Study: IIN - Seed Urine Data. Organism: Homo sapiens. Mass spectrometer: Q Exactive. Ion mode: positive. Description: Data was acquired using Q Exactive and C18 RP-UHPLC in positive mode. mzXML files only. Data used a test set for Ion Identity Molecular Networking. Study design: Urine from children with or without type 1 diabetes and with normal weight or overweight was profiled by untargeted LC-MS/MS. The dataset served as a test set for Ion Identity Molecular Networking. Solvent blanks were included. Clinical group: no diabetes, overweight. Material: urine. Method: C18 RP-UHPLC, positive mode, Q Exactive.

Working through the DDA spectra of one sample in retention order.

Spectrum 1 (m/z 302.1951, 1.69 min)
60.0812	10	C3H10N+
79.0543	2
81.0700	26	C6H9+
85.0284	100	C4H5O2+
86.0318	2
95.0854	38	C7H11+
103.0388	3
123.0803	20	C8H11O+
141.0909	14	C8H13O2+
144.1019	4
225.1121	11	C12H17O4+
243.1223	11	C12H19O5+
302.1953	56	C15H28NO5+ (precursor)
Assignment: Lipid: CAR 8:1;O (C15H27NO5, [M+H]+). The places of the oxygens and of any double bond are not determined.

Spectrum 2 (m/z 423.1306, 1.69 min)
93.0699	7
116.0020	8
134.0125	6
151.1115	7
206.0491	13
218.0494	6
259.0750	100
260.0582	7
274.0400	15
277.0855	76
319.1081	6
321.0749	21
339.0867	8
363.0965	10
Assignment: Unknown.

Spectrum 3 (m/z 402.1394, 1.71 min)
85.0285	3
107.0490	2
114.0664	4
123.0440	7	C7H7O2+
131.0491	6	C9H7O+
141.0181	3
147.0441	6	C9H7O2+
149.0598	74	C9H9O2+
150.0633	3
163.0756	4
191.0702	29	C11H11O3+
209.0808	100	C11H13O4+
210.0842	6
Assignment: Ion C17H24NO10+, likely [M+NH4]+ of C17H20O10; structure open.
Candidates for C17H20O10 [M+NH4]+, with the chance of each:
  18% O=C1CCC(Cc2ccc(O)c(OC3OC(C(=O)O)C(O)C(O)C3O)c2)O1
  10% O=C1CCC(Cc2ccc(OC3OC(C(=O)O)C(O)C(O)C3O)c(O)c2)O1
  72% not listed

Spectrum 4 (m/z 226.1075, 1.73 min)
55.0183	7	C3H3O+
69.0701	23	C5H9+
71.0494	11	C4H7O+
84.0444	59	C4H6NO+
86.0964	7	C5H12N+
97.0648	15	C6H9O+
102.0549	13	C4H8NO2+
113.0595	18	C6H9O2+
114.0662	59
114.0913	26	C6H12NO+
124.0759	5	C7H10NO+
130.0498	100	C5H8NO3+
149.0597	6	C9H9O2+
226.1055	7	C11H16NO4+ (precursor)
Assignment: Composition C11H16NO4+; not identified further. Class: Carboxylic acids and derivatives.

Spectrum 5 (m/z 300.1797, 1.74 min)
57.0339	34	C3H5O+
60.0812	10	C3H10N+
85.0285	47	C4H5O2+
97.0648	7	C6H9O+
114.0662	4
139.0753	100	C8H11O2+
140.0785	5
144.1019	6	C7H14NO2+
157.0859	5	C8H13O3+
169.1337	6
170.0270	7
213.0692	4
241.1070	14	C12H17O5+
300.1797	80	C15H26NO5+ (precursor)
Assignment: Lipid: CAR 8:2;O (C15H25NO5, [M+H]+).

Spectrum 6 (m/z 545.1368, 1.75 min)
84.0444	18	C4H6NO+
122.0271	13	C3H8NO2S+
130.0498	100	C5H8NO3+
177.0326	13
177.9990	10
188.0704	10	C11H10NO2+
195.0251	6
199.0710	18	C8H11N2O4+
223.0210	11
231.0433	6
248.0907	5	C13H14NO4+
289.0309	11
298.0513	10	C8H16N3O5S2+
317.1126	19
Assignment: Ion C21H29N4O9S2+, likely [M+H]+ of C21H28N4O9S2; structure open. Class: Carboxylic acids and derivatives.
Candidates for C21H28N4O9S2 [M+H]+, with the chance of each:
  20% NC(CSSCC(NC(=O)CCC(NC(=O)Cc1ccccc1)C(=O)O)C(=O)NCC(=O)O)C(=O)O (in silico)
  80% not listed

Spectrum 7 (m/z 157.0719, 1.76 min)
55.0547	6
70.0654	6	C4H8N+
83.0492	17
86.0964	6
87.0076	6
97.0649	5
98.0600	13
110.0713	14
111.0552	8
112.0757	11
114.0662	100	C4H8N3O+
116.0707	8
140.0704	6
157.0724	8	C5H9N4O2+ (precursor)
Assignment: Composition C5H9N4O2+; not identified further.

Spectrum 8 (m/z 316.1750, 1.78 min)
60.0812	13	C3H10N+
81.0700	11	C6H9+
85.0284	100	C4H5O2+
109.0647	19	C7H9O+
127.0754	10	C7H11O2+
137.0596	58	C8H9O2+
144.1020	6	C7H14NO2+
149.0597	7	C9H9O2+
155.0702	28	C8H11O3+
173.0808	17	C8H13O4+
211.0964	5	C11H15O4+
239.0910	13	C12H15O5+
257.1019	15	C12H17O6+
316.1749	84	C15H26NO6+ (precursor)
Assignment: Fragments are those of a acylcarnitine. Mass fits CAR 8:2;O2, C15H25NO6, as [M+H]+.

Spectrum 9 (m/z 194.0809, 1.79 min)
61.0401	7
76.0395	63	C2H6NO2+
91.0542	100	C7H7+
105.0335	13	C7H5O+
110.0602	7	C6H8NO+
119.0491	33	C8H7O+
120.0444	20	C7H6NO+
133.1012	6
135.0440	17	C8H7O2+
137.0708	6
138.0549	7	C7H8NO2+
149.0711	11
166.0861	7	C9H12NO2+
194.0802	9	C10H12NO3+ (precursor)
Assignment: Ion C10H12NO3+, likely [M+H]+ of C10H11NO3; structure open.
Candidates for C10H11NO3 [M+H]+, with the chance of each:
  49% Phenylacetylglycine, O=C(O)CNC(=O)Cc1ccccc1
  51% not listed

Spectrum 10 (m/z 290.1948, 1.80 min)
70.0290	12	C3H4NO+
84.0808	21	C5H10N+
85.0284	100	C4H5O2+
86.0964	78	C5H12N+
87.0996	11
88.0393	16	C3H6NO2+
97.0648	14	C6H9O+
130.0498	35	C5H8NO3+
131.0540	14
132.1018	20	C6H14NO2+
143.9936	24
184.1335	13	C10H18NO2+
199.0964	30
290.1960	74	C14H28NO5+ (precursor)
Assignment: Level 3: CAR 7:0;O | C14H27NO5 | [M+H]+.

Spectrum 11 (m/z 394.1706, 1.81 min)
59.0496	61	C3H7O+
79.0544	15	C6H7+
85.0284	8	C4H5O2+
93.0698	9	C7H9+
95.0855	7	C7H11+
107.0490	20	C7H7O+
109.1011	31	C8H13+
119.0851	9	C9H11+
130.0499	6
137.0960	40	C9H13O+
141.0181	44	C6H5O4+
147.0790	7
165.0911	100	C10H13O2+
183.1015	26	C10H15O3+
Assignment: Ion C16H28NO10+, likely [M+NH4]+ of C16H24O10; structure open.

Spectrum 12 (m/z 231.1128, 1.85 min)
61.0400	7
86.0964	9
130.0650	16	C9H8N+
144.0806	9	C10H10N+
146.0600	12	C9H8NO+
154.0650	7	C11H8N+
158.0964	100	C11H12N+
168.0807	17	C12H10N+
168.1017	7
175.0966	8
186.1124	5
188.0704	29	C11H10NO2+
214.0864	26	C13H12NO2+
231.1128	14	C13H15N2O2+ (precursor)
Assignment: C13H14N2O2, [M+H]+: Tetrahydroharman-3-carboxylic acid or an isomer (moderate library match). CC1NC(C(=O)O)Cc2c1[nH]c1ccccc21. Compound class: Alkaloids and derivatives > Harmala alkaloids.

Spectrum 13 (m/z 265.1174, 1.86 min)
83.0604	5	C4H7N2+
84.0444	22	C4H6NO+
91.0541	15	C7H7+ benzyl/tropylium
101.0709	4	C4H9N2O+
129.0657	14	C5H9N2O2+
130.0498	100	C5H8NO3+ from *C(CCC(N)=O)C(=O)O
131.0533	3
136.0756	16	C8H10NO+ from *NC(=O)Cc1ccccc1
147.0763	12	C5H11N2O3+ from *NC(CCC(N)=O)C(=O)O
248.0901	2
265.1159	6	C13H17N2O4+ (precursor)
Assignment: [M+H]+ of Phenylacetylglutamine (C13H16N2O4); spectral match. NC(=O)CCC(NC(=O)Cc1ccccc1)C(=O)O. (Carboxylic acids and derivatives)

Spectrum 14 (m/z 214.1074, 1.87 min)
61.0400	28
72.0810	61	C4H10N+
83.0856	47	C6H11+
86.0965	21	C5H12N+
107.0490	26	C7H7O+
111.0804	35	C7H11O+
133.1012	33
151.0753	26	C9H11O2+
157.0860	23	C8H13O3+
168.0805	41
168.1018	37	C9H14NO2+
175.0965	100	C8H15O4+
186.1123	26	C9H16NO3+
214.1055	32	C10H16NO4+ (precursor)
Assignment: Composition C10H16NO4+; not identified further.
Candidates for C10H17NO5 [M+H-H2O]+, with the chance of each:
  30% Suberyl glycine, O=C(O)CCCCCCC(=O)NCC(=O)O
  70% not listed

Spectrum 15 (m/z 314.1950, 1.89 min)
60.0812	18	C3H10N+
84.0808	5	C5H10N+
85.0284	100	C4H5O2+
93.0698	21	C7H9+
107.0855	7	C8H11+
135.0803	12	C9H11O+
144.1017	4	C7H14NO2+
149.0596	3
153.0909	23	C9H13O2+
237.1118	9	C13H17O4+
255.1225	4	C13H19O5+
267.1324	2
314.1953	87	C16H28NO5+ (precursor)
Assignment: Lipid: CAR 9:2;O (C16H27NO5, [M+H]+). The places of the oxygens and of any double bond are not determined.

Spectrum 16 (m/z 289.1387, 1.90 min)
61.0400	7
70.0290	14	C3H4NO+
84.0808	5	C5H10N+
85.0284	19	C4H5O2+
86.0965	100	C5H12N+
88.0393	22	C3H6NO2+
130.0498	26	C5H8NO3+
131.0489	24	C9H7O+
132.1018	35	C6H14NO2+
149.0598	9	C9H9O2+
158.0447	14	C6H8NO4+
201.1233	14	C9H17N2O3+
225.1239	6	C11H17N2O3+
247.1286	6	C10H19N2O5+
Assignment: Ion C12H21N2O6+, likely [M+H]+ of C12H20N2O6; structure open. Class: Carboxylic acids and derivatives.

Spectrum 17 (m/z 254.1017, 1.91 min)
81.0334	24	C5H5O+
109.0646	16	C7H9O+
123.0550	20
134.0597	23	C8H8NO+
149.0594	19	C9H9O2+
166.0323	25
166.0862	100	C9H12NO2+
188.0702	32	C11H10NO2+
194.0808	23	C10H12NO3+
195.0648	21	C10H11O4+
206.0815	18	C11H12NO3+
208.0967	20	C11H14NO3+
212.0913	19	C10H14NO4+
254.0999	27	C12H16NO5+ (precursor)
Assignment: Ion C12H16NO5+, likely [M+H]+ of C12H15NO5; structure open. Class: Carboxylic acids and derivatives.

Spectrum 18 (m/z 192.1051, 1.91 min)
61.0110	25	C2H5S+
69.0701	100	C5H9+
70.0735	3
73.0650	17	C4H9O+
87.0263	7	C4H7S+
97.0647	28	C6H9O+
101.0419	2
115.0753	65	C6H11O2+
129.0367	3
175.0786	85	C8H15O2S+
176.0819	4
Assignment: Composition C8H18NO2S+; not identified further.

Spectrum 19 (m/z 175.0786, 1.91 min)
61.0110	22	C2H5S+
69.0701	100	C5H9+
70.0734	3
73.0650	18	C4H9O+
87.0263	4	C4H7S+
97.0647	14	C6H9O+
115.0753	13	C6H11O2+
175.0784	2	C8H15O2S+ (precursor)
Assignment: Composition C8H15O2S+; not identified further.

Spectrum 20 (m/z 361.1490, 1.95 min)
85.0285	6	C4H5O2+
107.0855	8	C8H11+
109.0647	100	C7H9O+
121.1011	6	C9H13+
123.0801	5	C8H11O+
141.0181	6	C6H5O4+
149.0963	18	C10H13O+
167.1066	24	C10H15O2+
184.0368	27	C8H8O5+•
185.0208	6
185.0401	8
185.0809	8	C9H13O4+
185.1169	13	C10H17O3+
275.0687	6
Assignment: Ion C16H25O9+, likely [M+H]+ of C16H24O9; structure open.

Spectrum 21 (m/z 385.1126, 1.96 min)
59.0496	4
123.0440	11	C7H7O2+
131.0490	13	C9H7O+
133.0646	6	C9H9O+
147.0441	9	C9H7O2+
149.0597	100	C9H9O2+
149.0959	4
150.0629	3
163.0754	4
191.0701	27	C11H11O3+
193.0859	4	C11H13O3+
209.0807	53	C11H13O4+
209.1321	3
244.0976	3
Assignment: Composition C17H21O10+; not identified further.

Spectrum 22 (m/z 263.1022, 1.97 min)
70.0653	8	C4H8N+
116.0705	59	C5H10NO2+
120.0807	56	C8H10N+
130.0649	12	C9H8N+
157.0760	100	C10H9N2+
158.0599	16	C10H8NO+
158.0793	5
175.0865	58	C10H11N2O+
199.0859	3
203.0812	21	C11H11N2O2+
217.0971	6	C12H13N2O2+
221.0920	22	C11H13N2O3+
245.0917	7	C13H13N2O3+
263.1022	3	C13H15N2O4+ (precursor)
Assignment: Ion C13H15N2O4+, likely [M+H]+ of C13H14N2O4; structure open.
Candidates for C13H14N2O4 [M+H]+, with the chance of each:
  16% CC(=O)N1C(C(=O)O)CC2(O)c3ccccc3NC12
  84% not listed

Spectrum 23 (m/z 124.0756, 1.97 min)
61.0400	9
63.0442	8
79.0543	15	C6H7+
80.0496	5	C5H6N+
81.0700	30	C6H9+
82.0652	52	C5H8N+
95.0491	3	C6H7O+
96.0443	11	C5H6NO+
96.0681	9
96.0806	15	C6H10N+
97.0759	15
106.0650	7	C7H8N+
107.0492	3	C7H7O+
124.0757	100	C7H10NO+ (precursor)
Assignment: Composition C7H10NO+; not identified further.

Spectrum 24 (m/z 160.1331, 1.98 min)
55.0547	6	C4H7+
57.0703	9	C4H9+
72.0810	12	C4H10N+
76.0395	8	C2H6NO2+
85.0649	5	C5H9O+
86.0600	5	C4H8NO+
98.0600	6	C5H8NO+
100.0756	37	C5H10NO+
114.0914	6	C6H12NO+
114.1276	100	C7H16N+
116.9745	5
132.9694	20
142.0862	9
150.9800	11
Assignment: Composition C8H18NO2+; not identified further. Class: Carboxylic acids and derivatives.

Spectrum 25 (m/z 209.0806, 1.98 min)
103.0541	6	C8H7+
117.0698	3
123.0439	21	C7H7O2+
131.0491	40	C9H7O+
132.0523	2
145.0647	3
147.0439	9	C9H7O2+
149.0597	100	C9H9O2+
150.0633	5
163.0752	6	C10H11O2+
191.0699	6	C11H11O3+
Assignment: Composition C11H13O4+; not identified further.

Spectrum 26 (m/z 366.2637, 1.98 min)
61.0401	9
114.0662	8
131.0492	11	C9H7O+
149.0597	64	C9H9O2+
191.0697	14	C11H11O3+
191.1425	17	C13H19O+
209.0808	22	C11H13O4+
295.2050	8	C21H27O+
300.0854	11
313.2167	11	C21H29O2+
330.2435	9	C21H32NO2+
331.2260	61	C21H31O3+
348.2535	27	C21H34NO3+
366.2638	100	C21H36NO4+ (precursor)
Assignment: Tentative composition C21H36NO4+.

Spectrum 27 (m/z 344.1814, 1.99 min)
55.0547	6	C4H7+
60.0812	4
70.0654	14	C4H8N+
72.0810	8	C4H10N+
83.0493	3
85.0284	15	C4H5O2+
86.0964	23	C5H12N+
93.0697	3
95.0854	3
116.0705	100	C5H10NO2+
117.0738	3
123.0801	4	C8H11O+
169.0858	48	C9H13O3+
201.1233	28	C9H17N2O3+
Assignment: Ion C15H26N3O6+, likely [M+H]+ of C15H25N3O6; structure open. Class: Carboxylic acids and derivatives.

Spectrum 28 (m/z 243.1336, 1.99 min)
61.0400	5
69.0701	8	C5H9+
84.0444	76	C4H6NO+
86.0964	100	C5H12N+
114.0913	3	C6H12NO+
129.0657	39	C5H9N2O2+
130.0498	13
132.1018	44	C6H14NO2+
147.0762	2
169.1336	5	C9H17N2O+
197.1283	83	C10H17N2O2+
198.1315	4
243.1338	8	C11H19N2O4+ (precursor)
Assignment: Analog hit: Pyroglutamylvaline | CC(C)C(NC(=O)C1CCC(=O)N1)C(=O)O | [M+H]+ | delta +14.0157 | +CH2. So [M+H]+ of C11H18N2O4. Probably one more CH2 (methylated form or homolog); the site is not known. Treat the relationship as a lead only.

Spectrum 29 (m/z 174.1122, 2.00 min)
69.0701	15	C5H9+
85.0648	4
86.0964	100	C5H12N+
89.9636	7
90.0549	5	C3H8NO2+
100.0756	34	C5H10NO+
119.0854	8
128.1069	43	C7H14NO+
132.1018	15	C6H14NO2+
132.9693	3
133.1008	5
146.0598	5
156.1017	7	C8H14NO2+
174.1126	14	C8H16NO3+ (precursor)
Assignment: Ion C8H16NO3+, likely [M+H]+ of C8H15NO3; structure open. Class: Carboxylic acids and derivatives.
Candidates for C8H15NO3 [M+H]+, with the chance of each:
  7% N-acetyl-d-norleucine, CCCCC(NC(C)=O)C(=O)O
  4% N-acetyl-l-leucine, CC(=O)NC(CC(C)C)C(=O)O
  89% not listed

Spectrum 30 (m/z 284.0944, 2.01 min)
56.0499	15	C3H6N+
61.0400	11
74.0239	15	C2H4NO2+
75.0265	7
85.0285	6	C4H5O2+
86.0965	7	C5H12N+
91.0541	14	C7H7+
114.0662	7
149.0260	8	C5H9O3S+
166.0532	28	C5H12NO3S+
174.0913	38	C11H12NO+
197.1284	11
220.0968	100	C12H14NO3+
221.1006	6
Assignment: Ion C13H18NO4S+, likely [M+H]+ of C13H17NO4S; structure open. Class: Carboxylic acids and derivatives.
Candidates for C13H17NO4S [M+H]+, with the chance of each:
  22% 4-methylsulfinyl-2-[(2-phenylacetyl)amino]butanoic acid, CS(=O)CCC(NC(=O)Cc1ccccc1)C(=O)O (in silico)
  78% not listed

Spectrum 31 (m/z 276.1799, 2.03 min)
57.0703	5	C4H9+
60.0812	15	C3H10N+
61.0400	4
84.0444	4
85.0284	100	C4H5O2+
120.0806	16	C8H10N+
144.1020	5	C7H14NO2+
161.0446	4
181.0855	5	C10H13O3+
217.1070	7	C10H17O5+
223.0964	4
231.1128	6
241.1071	4
276.1799	69	C13H26NO5+ (precursor)
Assignment: Fragments are those of a acylcarnitine. Mass fits CAR 6:0;O, C13H25NO5, as [M+H]+.

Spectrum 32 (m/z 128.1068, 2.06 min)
55.0547	5	C4H7+
69.0701	21	C5H9+
81.0699	4
82.0652	23	C5H8N+
83.0493	5	C5H7O+
83.0604	9
84.0444	5	C4H6NO+
84.0808	7	C5H10N+
86.0601	10	C4H8NO+
86.0964	100	C5H12N+
100.0756	9	C5H10NO+
109.0283	3
110.0600	10
128.1069	14	C7H14NO+ (precursor)
Assignment: Composition C7H14NO+; not identified further.
Candidates, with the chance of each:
  24% 3-Amino-5-methylhexanoic acid, CC(C)CC(N)CC(=O)O as [M+H-H2O]+
  5% 4-butylazetidin-2-one, CCCCC1CC(=O)N1 as [M+H]+
  4% 3-Amino-4-methylhexanoic acid, CCC(C)C(N)CC(=O)O as [M+H-H2O]+
  3% 4-(2-methylpropyl)azetidin-2-one, CC(C)CC1CC(=O)N1 as [M+H]+
  64% not listed

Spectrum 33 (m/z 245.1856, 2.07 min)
61.0400	13
81.0700	17	C6H9+
83.0604	12	C4H7N2+
84.0444	23	C4H6NO+
84.0808	35	C5H10N+
85.0284	10	C4H5O2+
86.0964	98	C5H12N+
116.1069	12	C6H14NO+
129.0657	32	C5H9N2O2+
130.0498	100	C5H8NO3+
147.0763	29	C5H11N2O3+
157.0760	16
163.0025	12
182.1538	13	C11H20NO+
Assignment: Ion C12H25N2O3+, likely [M+H]+ of C12H24N2O3; structure open. Class: Carboxylic acids and derivatives.
